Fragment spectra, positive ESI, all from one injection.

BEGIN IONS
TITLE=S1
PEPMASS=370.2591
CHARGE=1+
81.0701 13 C6H9+
93.0701 10 C7H9+
95.0857 16 C7H11+
99.0441 10 C5H7O2+
105.0699 15 C8H9+
107.0856 16 C8H11+
109.0648 10 C7H9O+
109.1013 12 C8H13+
119.0856 23 C9H11+
121.1014 16 C9H13+
123.0805 14 C8H11O+
125.0962 10 C8H13O+
126.0915 18
133.1011 9 C10H13+
137.0962 9 C9H13O+
145.1013 18 C11H13+
147.1170 100 C11H15+
149.0961 11 C10H13O+
163.1122 18 C11H15O+
165.1275 10 C11H17O+
171.1024 9 C9H15O3+
189.1277 13 C13H17O+
207.1383 12 C13H19O2+
271.1703 9 C18H23O2+
289.1811 14 C18H25O3+
289.2170 9 C19H29O2+
299.2020 13
307.1911 9 C18H27O4+
317.1759 21
317.2128 16
321.1714 9
335.1488 9
335.1865 29
335.2234 10
353.1597 12
353.1975 17
END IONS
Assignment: Ion C20H36NO5+, likely [M+NH4]+ of C20H32O5; structure open. (p = 0.92). Observed at 472 s.

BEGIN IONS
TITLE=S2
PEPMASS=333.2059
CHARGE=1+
81.0702 24 C6H9+
83.0493 18 C5H7O+
85.0650 22 C5H9O+
93.0700 36 C7H9+
95.0856 26 C7H11+
105.0700 23 C8H9+
107.0856 42 C8H11+
109.0649 28 C7H9O+
109.1013 36 C8H13+
111.0804 17 C7H11O+
119.0857 58 C9H11+
121.1015 22 C9H13+
123.0805 20 C8H11O+
127.0757 20 C7H11O2+
131.0859 18 C10H11+
133.1013 67 C10H13+
135.0808 25 C9H11O+
135.1169 44 C10H15+
137.0961 17 C9H13O+
139.0757 17 C8H11O2+
145.1016 31 C11H13+
151.1121 49 C10H15O+
157.1014 18 C12H13+
159.1171 30 C12H15+
161.0964 21 C11H13O+
163.1117 17 C11H15O+
175.1122 18 C12H15O+
181.0863 19 C10H13O3+
187.1121 25 C13H15O+
227.1431 17 C16H19O+
287.1643 17 C18H23O3+
287.2004 18 C19H27O2+
297.1855 30 C20H25O2+
315.1597 26
315.1961 57 C20H27O3+
333.2068 100 precursor
END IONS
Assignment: The ion is C20H29O4+. (p = 0.99). Observed at 474 s.

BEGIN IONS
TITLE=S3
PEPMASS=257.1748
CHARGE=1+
81.0701 31 C6H9+
83.0857 26 C6H11+
85.0650 21 C5H9O+
91.0543 14 C7H7+
93.0701 26 C7H9+
95.0491 25 C6H7O+
95.0856 43 C7H11+
97.0648 20 C6H9O+
99.0441 37 C5H7O2+
100.1121 15
105.0699 29 C8H9+
107.0855 32 C8H11+
109.0648 20 C7H9O+
109.1013 32 C8H13+
111.0805 13 C7H11O+
119.0859 31 C9H11+
121.1014 51 C9H13+
123.0806 23 C8H11O+
123.1169 31 C9H15+
127.0755 13 C7H11O2+
133.1013 25 C10H13+
135.1170 40 C10H15+
137.0966 14 C9H13O+
147.1169 49 C11H15+
153.1277 73 C10H17O+
161.1326 40 C12H17+
165.1277 100 C11H17O+
175.1482 14 C13H19+
179.1432 20 C12H19O+
181.1048 22
183.1382 19 C11H19O2+
197.1538 14 C12H21O2+
203.1433 16 C14H19O+
216.1269 15
221.1539 25 C14H21O2+
239.1646 86 C14H23O3+
END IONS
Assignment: The ion is C14H25O4+. (p = 1.00). Observed at 475 s.

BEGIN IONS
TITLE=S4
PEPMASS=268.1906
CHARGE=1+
96.0809 33 C6H10N+
98.0965 7 C6H12N+
109.1013 9 C8H13+
114.0915 16 C6H12NO+
119.0857 9 C9H11+
126.0915 10 C7H12NO+
137.0963 74 C9H13O+
250.1805 100 C15H24NO2+
268.1908 7 precursor
END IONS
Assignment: The ion is C15H26NO3+. (p = 1.00). Observed at 477 s.
Chance of each structure for C15H25NO3 [M+H]+: 2-[1-[(2-oxoazepan-1-yl)methyl]cyclohexyl]acetic acid, O=C(O)CC1(CN2CCCCCC2=O)CCCCC1 (0.25); not listed (0.75)

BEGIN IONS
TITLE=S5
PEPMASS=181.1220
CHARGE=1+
79.0544 1 C6H7+
81.0701 2 C6H9+
93.0700 4 C7H9+
95.0492 1
95.0856 6 C7H11+
107.0856 12 C8H11+
109.1013 1 C8H13+
119.0857 1 C9H11+
121.0649 1 C8H9O+
121.1013 8 C9H13+
123.0805 3 C8H11O+
125.0598 2 C7H9O2+
135.1169 22 C10H15+
137.0963 1
137.1327 1 C10H17+
139.0755 4 C8H11O2+
145.1013 5 C11H13+
149.0963 1
153.1277 1 C10H17O+
163.1119 18 C11H15O+
181.1224 100 precursor
END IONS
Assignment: [M+H]+, C11H16O2, CC1(C)CCCC2(C)OC(=O)C=C12, Dihydroactinidiolide [level 2] Regioisomers cannot be ruled out by MS2. Observed at 478 s.

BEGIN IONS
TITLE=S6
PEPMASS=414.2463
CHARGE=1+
119.0493 22 C8H7O+
151.0578 5 C9H11S+
163.0578 35 C10H11S+
172.1246 13 C13H16+•
177.0735 19 C11H13S+
192.1384 92 C12H18NO+
205.1048 12 C13H17S+
223.1154 100 C13H19OS+
END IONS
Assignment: Best formula C25H35NO2S as [M+H]+; not identified further. Observed at 480 s.

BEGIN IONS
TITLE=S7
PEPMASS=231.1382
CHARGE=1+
130.1228 38
131.1262 52
173.0962 100 C12H13O+
213.1275 19 C15H17O+
231.1382 8 precursor
END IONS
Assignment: The ion is C15H19O2+. (p = 1.00). Observed at 480 s.

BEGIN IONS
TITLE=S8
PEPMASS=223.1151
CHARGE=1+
109.1012 12 C8H13+
151.0577 17 C9H11S+
157.1014 8 C12H13+
162.0499 6
163.0577 100 C10H11S+
172.1247 45 C13H16+•
176.0655 12 C11H12S+•
177.0733 66 C11H13S+
205.1048 21 C13H17S+
223.1151 75 precursor
END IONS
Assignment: The ion is C13H19OS+. Likely class: Thiophenols. (p = 1.00). Observed at 481 s.

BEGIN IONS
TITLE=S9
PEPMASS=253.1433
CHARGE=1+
81.0701 11 C6H9+
85.0649 33 C5H9O+
93.0700 9 C7H9+
95.0855 10 C7H11+
99.0441 14 C5H7O2+
99.0805 7 C6H11O+
105.0700 9 C8H9+
107.0856 21 C8H11+
109.0649 15 C7H9O+
109.1013 8 C8H13+
111.0805 7 C7H11O+
113.0598 13 C6H9O2+
119.0856 12 C9H11+
121.1013 14 C9H13+
123.0805 8 C8H11O+
125.0961 9 C8H13O+
127.0754 19 C7H11O2+
133.1013 12 C10H13+
147.1169 8 C11H15+
149.0598 7 C9H9O2+
151.0755 13 C9H11O2+
159.1170 19 C12H15+
169.0861 8 C9H13O3+
173.1326 9 C13H17+
175.1482 8 C13H19+
177.1276 11 C12H17O+
179.0704 23 C10H11O3+
197.0810 58 C10H13O4+
199.1483 10
207.1381 100 C13H19O2+
209.1535 12 C13H21O2+
217.1235 7 C14H17O2+
217.1589 14
235.1329 13 C14H19O3+
235.1693 18
253.1434 74 precursor
END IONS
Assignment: Ion C14H21O4+, likely [M+H]+ of C14H20O4; structure open. (p = 0.87). Observed at 482 s.

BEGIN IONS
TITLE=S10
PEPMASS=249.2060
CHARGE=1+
81.0701 6 C6H9+
97.1012 7 C7H13+
99.0806 7 C6H11O+
101.0962 12 C6H13O+
107.0856 5 C8H11+
115.0755 8 C6H11O2+
115.1118 35 C7H15O+
117.0911 100 C6H13O2+
122.1090 4
145.1014 4
161.0965 5
173.0963 91
173.1538 36 C10H21O2+
175.1332 8 C9H19O3+
189.0910 4
189.1274 5
203.1435 6
213.1276 24
231.1381 21
END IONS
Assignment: Ion C13H29O4+, likely [M+H]+ of C13H28O4; structure open. (p = 0.94). Observed at 482 s.

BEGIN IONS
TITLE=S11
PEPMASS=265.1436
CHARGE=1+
81.0701 11 C6H9+
95.0492 15 C6H7O+
95.0856 14 C7H11+
105.0699 9 C8H9+
107.0856 16 C8H11+
109.0649 12 C7H9O+
109.1012 11 C8H13+
119.0858 15 C9H11+
121.1013 16 C9H13+
123.0804 12 C8H11O+
133.1014 12 C10H13+
135.0806 13 C9H11O+
137.0598 10 C8H9O2+
137.0963 11 C9H13O+
145.1013 13 C11H13+
149.0966 10 C10H13O+
159.1171 14 C12H15+
161.0964 9 C11H13O+
163.0755 13 C10H11O2+
163.1119 9 C11H15O+
173.1325 14 C13H17+
177.1277 15 C12H17O+
187.1120 11 C13H15O+
191.0705 14 C11H11O3+
192.1383 24
195.1384 10 C12H19O2+
201.1277 13 C14H17O+
205.1224 22 C13H17O2+
205.1590 10
207.1019 62 C12H15O3+
209.0811 81 C11H13O4+
219.1383 27 C14H19O2+
223.1330 29 C13H19O3+
247.1340 35 C15H19O3+
247.1702 25
265.1448 100 precursor
END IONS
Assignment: The ion is C15H21O4+. (p = 1.00). Observed at 484 s.

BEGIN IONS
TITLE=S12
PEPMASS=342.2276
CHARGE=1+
81.0701 5 C6H9+
95.0855 17 C7H11+
97.1013 13 C7H13+
107.0856 6 C8H11+
123.0805 6 C8H11O+
125.0961 6 C8H13O+
133.1008 4 C10H13+
140.1071 100 C8H14NO+
158.1177 44 C8H16NO2+
170.1176 6 C9H16NO2+
172.1333 37 C9H18NO2+
174.9527 5
179.1067 4 C11H15O2+
182.1540 14 C11H20NO+
200.1645 9 C11H22NO2+
218.9790 40
289.1788 5
292.1906 5 C17H26NO3+
307.1895 6
324.2161 8
324.2533 5
END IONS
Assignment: The ion is C18H32NO5+. (p = 1.00). Observed at 487 s.

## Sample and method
Source given for the study: environmental samples
MS platform: Q Exactive
Study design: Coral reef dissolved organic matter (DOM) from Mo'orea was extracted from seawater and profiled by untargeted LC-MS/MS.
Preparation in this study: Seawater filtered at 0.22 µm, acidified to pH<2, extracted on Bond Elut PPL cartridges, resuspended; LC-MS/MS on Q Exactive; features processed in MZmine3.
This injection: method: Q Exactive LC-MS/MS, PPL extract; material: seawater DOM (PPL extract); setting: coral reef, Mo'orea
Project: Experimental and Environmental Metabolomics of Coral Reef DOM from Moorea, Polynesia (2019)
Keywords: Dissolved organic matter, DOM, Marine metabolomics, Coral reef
